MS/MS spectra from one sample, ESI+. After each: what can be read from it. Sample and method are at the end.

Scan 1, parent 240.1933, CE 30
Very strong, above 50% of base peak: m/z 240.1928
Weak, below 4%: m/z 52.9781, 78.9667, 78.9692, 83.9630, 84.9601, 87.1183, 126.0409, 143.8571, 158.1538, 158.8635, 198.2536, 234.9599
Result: Unassigned.

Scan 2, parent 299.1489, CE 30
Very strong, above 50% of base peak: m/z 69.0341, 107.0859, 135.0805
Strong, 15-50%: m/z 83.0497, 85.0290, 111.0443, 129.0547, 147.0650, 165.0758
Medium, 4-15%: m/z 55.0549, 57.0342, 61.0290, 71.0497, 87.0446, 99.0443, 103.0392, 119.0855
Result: C15H23O6+; most likely C15H22O6 as [M+H]+. No structure assigned.
Ranked candidates for C15H22O6 [M+H]+: Cc1ccc(C2OCC(O)C(C(O)C(O)CO)O2)cc1C: 0.14; Cc1ccc(C2OC(CO)C(O)C(C(O)CO)O2)cc1C: 0.11; Cc1ccc(C2OCC(O)C(C(O)C(O)CO)O2)c(C)c1: 0.05; other: 0.70

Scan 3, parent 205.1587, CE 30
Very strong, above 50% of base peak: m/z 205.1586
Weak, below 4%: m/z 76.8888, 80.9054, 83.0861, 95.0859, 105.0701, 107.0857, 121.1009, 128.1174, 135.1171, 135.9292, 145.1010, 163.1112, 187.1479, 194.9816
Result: The ion is C14H21O+.
Ranked candidates for C14H20O [M+H]+: 1-(3,3,5-trimethylcyclohexa-1,5-dien-1-yl)pent-4-en-1-one, C=CCCC(=O)C1=CC(C)(C)CC(C)=C1: 0.05; 1-(3,5,5-trimethylcyclohexa-1,3-dien-1-yl)pent-4-en-1-one, C=CCCC(=O)C1=CC(C)=CC(C)(C)C1: 0.05; other: 0.90

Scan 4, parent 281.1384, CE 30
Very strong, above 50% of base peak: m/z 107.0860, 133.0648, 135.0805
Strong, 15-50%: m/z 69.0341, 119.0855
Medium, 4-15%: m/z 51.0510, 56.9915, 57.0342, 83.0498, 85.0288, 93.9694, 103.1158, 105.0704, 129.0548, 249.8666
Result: The ion is C15H21O5+.

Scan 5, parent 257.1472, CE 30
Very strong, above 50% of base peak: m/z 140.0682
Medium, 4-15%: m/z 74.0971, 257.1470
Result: The ion is C10H22N2NaO4+.

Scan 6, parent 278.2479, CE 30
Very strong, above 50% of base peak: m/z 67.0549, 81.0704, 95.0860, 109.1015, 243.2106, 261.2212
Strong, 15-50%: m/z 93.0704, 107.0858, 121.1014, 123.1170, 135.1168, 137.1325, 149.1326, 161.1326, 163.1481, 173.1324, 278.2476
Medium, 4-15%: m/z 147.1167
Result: The ion is C18H32NO+.

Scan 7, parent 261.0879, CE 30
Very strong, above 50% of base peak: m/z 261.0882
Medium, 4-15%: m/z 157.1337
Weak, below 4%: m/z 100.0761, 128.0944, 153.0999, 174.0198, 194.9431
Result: Best structure, with high confidence: 4-(2-Hydroxyethyl)-1-piperazineethanesulfonic acid, O=S(=O)(O)CCN1CCN(CCO)CC1 (C8H18N2O4S, [M+Na]+).
Ranked candidates for C8H18N2O4S [M+Na]+: 4-(2-Hydroxyethyl)-1-piperazineethanesulfonic acid, O=S(=O)(O)CCN1CCN(CCO)CC1: 0.93; other: 0.07

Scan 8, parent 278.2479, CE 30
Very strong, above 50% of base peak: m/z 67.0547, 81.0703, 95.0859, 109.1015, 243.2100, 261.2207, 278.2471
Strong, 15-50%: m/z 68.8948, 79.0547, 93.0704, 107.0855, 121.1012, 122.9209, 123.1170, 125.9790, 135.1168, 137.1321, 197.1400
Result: The ion is C18H32NO+.

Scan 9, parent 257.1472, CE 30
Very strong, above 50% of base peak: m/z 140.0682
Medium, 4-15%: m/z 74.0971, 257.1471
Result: The ion is C10H22N2NaO4+.

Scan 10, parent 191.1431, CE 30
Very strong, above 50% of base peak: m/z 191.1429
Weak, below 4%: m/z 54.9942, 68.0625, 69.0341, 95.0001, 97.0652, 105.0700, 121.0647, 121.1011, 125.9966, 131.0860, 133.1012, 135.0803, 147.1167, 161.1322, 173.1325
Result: The ion is C13H19O+.
Ranked candidates for C13H18O [M+H]+: 4-[(E)-but-2-enylidene]-3,5,5-trimethylcyclohex-2-en-1-one, CC=CC=C1C(C)=CC(=O)CC1(C)C: 0.33; other: 0.67

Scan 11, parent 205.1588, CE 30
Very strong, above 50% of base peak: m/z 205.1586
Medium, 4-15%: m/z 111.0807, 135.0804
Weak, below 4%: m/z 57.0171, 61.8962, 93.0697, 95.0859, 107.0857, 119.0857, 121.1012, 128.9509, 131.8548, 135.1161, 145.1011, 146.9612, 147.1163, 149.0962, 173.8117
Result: The ion is C14H21O+.
Ranked candidates for C14H20O [M+H]+: CC1=C2CCC(=O)C=C2C(C(C)C)CC1: 0.08; 2,7,7-trimethyltricyclo[6.2.1.01,6]undec-5-en-4-one, CC1CC(=O)C=C2C(C)(C)C3CCC21C3: 0.06; 5,9-dimethyl-2-methylidenetricyclo[6.3.0.01,5]undecan-3-one, C=C1C(=O)CC2(C)CCC3C(C)CCC132: 0.04; 2,10,10-trimethyltricyclo[7.1.1.02,7]undec-6-en-8-one, CC12CCCC=C1C(=O)C1CC2C1(C)C: 0.03; other: 0.79

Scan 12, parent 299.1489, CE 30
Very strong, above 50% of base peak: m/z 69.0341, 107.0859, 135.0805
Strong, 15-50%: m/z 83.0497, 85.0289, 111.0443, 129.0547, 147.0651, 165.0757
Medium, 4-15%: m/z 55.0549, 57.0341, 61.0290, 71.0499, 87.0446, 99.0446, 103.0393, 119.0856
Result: C15H23O6+; most likely C15H22O6 as [M+H]+. No structure assigned.
Ranked candidates for C15H22O6 [M+H]+: Cc1ccc(C2OCC(O)C(C(O)C(O)CO)O2)cc1C: 0.14; Cc1ccc(C2OC(CO)C(O)C(C(O)CO)O2)cc1C: 0.11; Cc1ccc(C2OCC(O)C(C(O)C(O)CO)O2)c(C)c1: 0.05; other: 0.70
